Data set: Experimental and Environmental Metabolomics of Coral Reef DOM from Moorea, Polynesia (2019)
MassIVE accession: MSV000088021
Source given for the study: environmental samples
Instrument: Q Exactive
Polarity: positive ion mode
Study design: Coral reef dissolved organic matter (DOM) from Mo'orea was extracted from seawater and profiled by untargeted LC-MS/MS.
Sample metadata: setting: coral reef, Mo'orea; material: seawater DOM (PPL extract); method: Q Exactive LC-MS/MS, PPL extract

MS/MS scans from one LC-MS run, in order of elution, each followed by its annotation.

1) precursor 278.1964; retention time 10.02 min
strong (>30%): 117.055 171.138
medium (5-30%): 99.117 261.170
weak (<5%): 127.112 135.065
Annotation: Peaks explained: 261.170 C13H25O5+, 171.138 C10H19O2+, 117.055 C5H9O3+, 99.117 C7H15+. C13H28NO5+; most likely C13H24O5 as [M+NH4]+. No structure assigned. Estimated probability 0.98.

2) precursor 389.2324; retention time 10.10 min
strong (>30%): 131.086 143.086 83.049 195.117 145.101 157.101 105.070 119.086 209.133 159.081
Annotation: Fragment formulas: 143.086 C11H11+, 131.086 C10H11+, 83.049 C5H7O+. C23H33O5+; most likely C23H32O5 as [M+H]+. No structure assigned. Estimated probability 0.93.

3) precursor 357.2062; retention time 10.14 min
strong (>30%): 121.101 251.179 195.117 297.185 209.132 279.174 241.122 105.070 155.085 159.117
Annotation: Assigned ions: 251.179 C19H23+, 195.117 C15H15+, 121.101 C9H13+. Ion formula C22H29O4+; adduct and structure open. Estimated probability 1.00.

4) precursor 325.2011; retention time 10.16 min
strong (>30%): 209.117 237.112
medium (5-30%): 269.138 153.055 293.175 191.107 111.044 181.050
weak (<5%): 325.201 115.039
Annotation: Fragments: 269.138 C14H21O5+, 237.112 C13H17O4+, 209.117 C12H17O3+. Best ion formula, uncertain: C18H29O5+. Estimated probability 0.84.

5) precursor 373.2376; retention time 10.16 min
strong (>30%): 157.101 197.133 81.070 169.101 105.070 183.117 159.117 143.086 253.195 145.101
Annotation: Fragments: 197.133 C15H17+, 157.101 C12H13+. Ion formula C23H33O4+; adduct and structure open. Estimated probability 1.00.

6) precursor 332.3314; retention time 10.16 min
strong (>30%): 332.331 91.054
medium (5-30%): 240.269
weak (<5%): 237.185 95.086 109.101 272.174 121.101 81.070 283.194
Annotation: Assigned ions: 240.269 C16H34N+, 95.086 C7H11+, 91.054 C7H7+. Benzyl-dimethyl-tetradecylammonium, CCCCCCCCCCCCCC[N+](C)(C)Cc1ccccc1 or a close isomer (C23H42N, [M]+). Class: Benzene and substituted derivatives. Estimated probability 0.93.
Possible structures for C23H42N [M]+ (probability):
  Benzyl-dimethyl-tetradecylammonium, CCCCCCCCCCCCCC[N+](C)(C)Cc1ccccc1: 0.93
  other: 0.07

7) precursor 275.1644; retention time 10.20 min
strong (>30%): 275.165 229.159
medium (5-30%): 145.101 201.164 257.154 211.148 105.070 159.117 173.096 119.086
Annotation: Assigned ions: 257.154 C17H21O2+, 229.159 C16H21O+, 211.148 C16H19+, 201.164 C15H21+, 159.117 C12H15+, 105.070 C8H9+. Ion formula C17H23O3+; adduct and structure open. Estimated probability 1.00.

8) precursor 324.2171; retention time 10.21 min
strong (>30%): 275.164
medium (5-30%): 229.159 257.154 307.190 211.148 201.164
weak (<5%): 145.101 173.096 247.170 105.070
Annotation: Main product ions: 275.164 C17H23O3+, 257.154 C17H21O2+, 229.159 C16H21O+. Ion formula C18H30NO4+; adduct and structure open. Estimated probability 1.00.

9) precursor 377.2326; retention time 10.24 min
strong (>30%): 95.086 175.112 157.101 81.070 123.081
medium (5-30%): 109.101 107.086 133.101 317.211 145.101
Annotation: Peaks explained: 175.112 C12H15O+, 157.101 C12H13+, 95.086 C7H11+, 81.070 C6H9+. Ion formula C22H33O5+; adduct and structure open. Estimated probability 1.00.

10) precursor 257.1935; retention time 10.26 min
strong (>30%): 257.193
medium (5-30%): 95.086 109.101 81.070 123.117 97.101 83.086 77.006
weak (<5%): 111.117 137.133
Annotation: Assigned ions: 123.117 C9H15+, 109.101 C8H13+, 95.086 C7H11+, 81.070 C6H9+. C15H29OS+; most likely C15H28OS as [M+H]+. No structure assigned. Estimated probability 0.90.

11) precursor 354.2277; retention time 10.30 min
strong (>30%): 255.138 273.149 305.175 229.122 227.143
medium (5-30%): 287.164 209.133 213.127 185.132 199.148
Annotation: Assigned ions: 273.149 C17H21O3+, 255.138 C17H19O2+. C19H32NO5+; most likely C19H28O5 as [M+NH4]+. No structure assigned. Estimated probability 0.99.

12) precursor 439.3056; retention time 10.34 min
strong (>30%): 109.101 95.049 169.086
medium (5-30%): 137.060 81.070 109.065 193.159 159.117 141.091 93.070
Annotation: Peaks explained: 169.086 C9H13O3+, 109.101 C8H13+, 95.049 C6H7O+. Ion formula C25H43O6+; adduct and structure open. Estimated probability 0.99.

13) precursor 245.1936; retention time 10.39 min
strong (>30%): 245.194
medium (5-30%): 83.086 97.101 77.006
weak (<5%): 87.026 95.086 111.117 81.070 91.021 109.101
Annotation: Fragments: 97.101 C7H13+, 87.026 C4H7S+, 83.086 C6H11+, 77.006 C2H5OS+. C14H29OS+; most likely C14H28OS as [M+H]+. No structure assigned. Estimated probability 0.90.

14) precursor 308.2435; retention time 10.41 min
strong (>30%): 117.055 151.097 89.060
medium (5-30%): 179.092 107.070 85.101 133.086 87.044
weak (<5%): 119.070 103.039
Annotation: Main product ions: 151.097 C6H15O4+, 117.055 C5H9O3+. Ion formula C15H34NO5+; adduct and structure open. Class: Carboxylic acids and derivatives. Estimated probability 0.99.

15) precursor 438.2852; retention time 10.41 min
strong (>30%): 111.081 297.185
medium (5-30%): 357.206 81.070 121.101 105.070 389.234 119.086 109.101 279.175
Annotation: Peaks explained: 357.206 C22H29O4+, 111.081 C7H11O+. C24H40NO6+; most likely C24H36O6 as [M+NH4]+. No structure assigned. Estimated probability 0.99.

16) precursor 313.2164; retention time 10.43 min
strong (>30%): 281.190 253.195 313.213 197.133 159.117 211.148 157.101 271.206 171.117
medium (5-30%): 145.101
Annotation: No confident match or formula.

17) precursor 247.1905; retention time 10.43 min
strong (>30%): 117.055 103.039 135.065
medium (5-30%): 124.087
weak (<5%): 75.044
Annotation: Main product ions: 135.065 C5H11O4+, 117.055 C5H9O3+, 103.039 C4H7O3+. C13H27O4+; most likely C13H26O4 as [M+H]+. No structure assigned. Estimated probability 0.93.

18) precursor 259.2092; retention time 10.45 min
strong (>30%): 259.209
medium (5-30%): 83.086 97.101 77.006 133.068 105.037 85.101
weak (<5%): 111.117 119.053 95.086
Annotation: Peaks explained: 133.068 C6H13OS+, 97.101 C7H13+, 83.086 C6H11+, 77.006 C2H5OS+. C15H31OS+; most likely C15H30OS as [M+H]+. No structure assigned. Estimated probability 0.90.

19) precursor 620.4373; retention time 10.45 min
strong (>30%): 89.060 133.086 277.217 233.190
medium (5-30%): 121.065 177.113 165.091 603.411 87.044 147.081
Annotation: Fragment formulas: 277.217 C18H29O2+, 233.190 C16H25O+, 89.060 C4H9O2+. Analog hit: Nonoxynol-9 | CCCCCCCCCc1ccc(OCCOCCOCCOCCOCCOCCOCCOCCOCCO)cc1 | [M+NH4]+ | delta -14.0157 | -CH2. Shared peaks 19, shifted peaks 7. That gives C32H58O10 ([M+NH4]+). Likely change: one CH2 fewer (demethylated form or lower homolog). The link is tentative.

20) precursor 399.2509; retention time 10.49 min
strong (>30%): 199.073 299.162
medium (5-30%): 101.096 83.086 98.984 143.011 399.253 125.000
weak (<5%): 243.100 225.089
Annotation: Fragments: 299.162 C12H28O6P+, 199.073 C6H16O5P+. Tri(butoxyethyl)phosphate, C18H39O7P, [M+H]+, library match (level 2). SMILES CCCCOCCOP(=O)(OCCOCCCC)OCCOCCCC. (Organic acids and derivatives / Organic phosphoric acids and derivatives)

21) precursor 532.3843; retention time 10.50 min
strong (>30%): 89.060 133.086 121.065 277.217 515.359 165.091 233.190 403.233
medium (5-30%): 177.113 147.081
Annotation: Peaks explained: 515.359 C28H51O8+, 277.217 C18H29O2+, 121.065 C8H9O+. Ion formula C28H54NO8+; adduct and structure open. Class: Benzene and substituted derivatives. Estimated probability 1.00.

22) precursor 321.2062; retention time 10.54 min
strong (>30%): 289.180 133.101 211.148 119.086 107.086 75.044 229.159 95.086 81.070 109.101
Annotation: Peaks explained: 289.180 C18H25O3+, 211.148 C16H19+, 119.086 C9H11+, 107.086 C8H11+. Ion formula C19H29O4+; adduct and structure open. Estimated probability 1.00.
Possible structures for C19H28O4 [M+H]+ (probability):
  C=C1CCC(C)C(C)(CCC(=O)OC)CC=CC=C1C(=O)OC: 0.13
  other: 0.87

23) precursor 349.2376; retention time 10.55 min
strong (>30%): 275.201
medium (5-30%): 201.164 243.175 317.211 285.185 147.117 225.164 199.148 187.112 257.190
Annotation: Peaks explained: 317.211 C20H29O3+, 275.201 C18H27O2+, 243.175 C17H23O+, 201.164 C15H21+. Ion formula C21H33O4+; adduct and structure open. Estimated probability 1.00.

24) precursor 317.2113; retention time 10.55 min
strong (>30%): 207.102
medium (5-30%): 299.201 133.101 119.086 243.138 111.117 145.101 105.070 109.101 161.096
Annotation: Fragment formulas: 299.201 C20H27O2+, 207.102 C12H15O3+. Ion formula C20H29O3+; adduct and structure open. Estimated probability 1.00. Co-elutes with 23, which gives this ion as a fragment: possibly formed in the source.

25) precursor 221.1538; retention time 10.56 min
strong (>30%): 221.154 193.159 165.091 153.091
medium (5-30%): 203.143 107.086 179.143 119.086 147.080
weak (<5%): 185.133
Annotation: Main product ions: 203.143 C14H19O+, 193.159 C13H21O+, 179.143 C12H19O+, 165.091 C10H13O2+, 153.091 C9H13O2+, 107.086 C8H11+. Ion formula C14H21O2+; adduct and structure open. Estimated probability 1.00.

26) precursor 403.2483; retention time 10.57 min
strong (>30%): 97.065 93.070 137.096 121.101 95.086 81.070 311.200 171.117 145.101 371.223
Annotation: Assigned ions: 137.096 C9H13O+, 97.065 C6H9O+, 93.070 C7H9+. C24H35O5+; most likely C24H34O5 as [M+H]+. No structure assigned. Estimated probability 0.79.

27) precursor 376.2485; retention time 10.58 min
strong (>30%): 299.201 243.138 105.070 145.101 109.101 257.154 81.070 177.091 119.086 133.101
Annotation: Fragments: 299.201 C20H27O2+, 243.138 C16H19O2+, 109.101 C8H13+, 105.070 C8H9+. Ion formula C22H34NO4+; adduct and structure open. Estimated probability 1.00.

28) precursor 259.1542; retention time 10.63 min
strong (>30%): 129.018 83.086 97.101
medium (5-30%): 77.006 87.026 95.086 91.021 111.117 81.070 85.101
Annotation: Fragments: 129.018 C5H5O4+, 83.086 C6H11+. C13H23O5+; most likely C13H22O5 as [M+H]+. No structure assigned. Estimated probability 0.98.

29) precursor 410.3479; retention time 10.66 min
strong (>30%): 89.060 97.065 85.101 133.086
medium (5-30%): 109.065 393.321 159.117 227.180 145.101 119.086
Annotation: Fragment formulas: 393.321 C21H45O6+, 109.065 C7H9O+, 97.065 C6H9O+, 85.101 C6H13+. C21H48NO6+; most likely C21H44O6 as [M+NH4]+. No structure assigned. Class: Organooxygen compounds. Estimated probability 0.97.
Possible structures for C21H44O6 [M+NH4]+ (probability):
  2-[2-[2-[2-(2-undecoxyethoxy)ethoxy]ethoxy]ethoxy]ethanol, CCCCCCCCCCCOCCOCCOCCOCCOCCO: 0.11
  other: 0.89

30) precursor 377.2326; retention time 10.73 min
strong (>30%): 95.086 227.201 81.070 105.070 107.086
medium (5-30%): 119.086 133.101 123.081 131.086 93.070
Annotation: Main product ions: 227.201 C14H27O2+, 95.086 C7H11+. Ion formula C22H33O5+; adduct and structure open. Estimated probability 1.00.
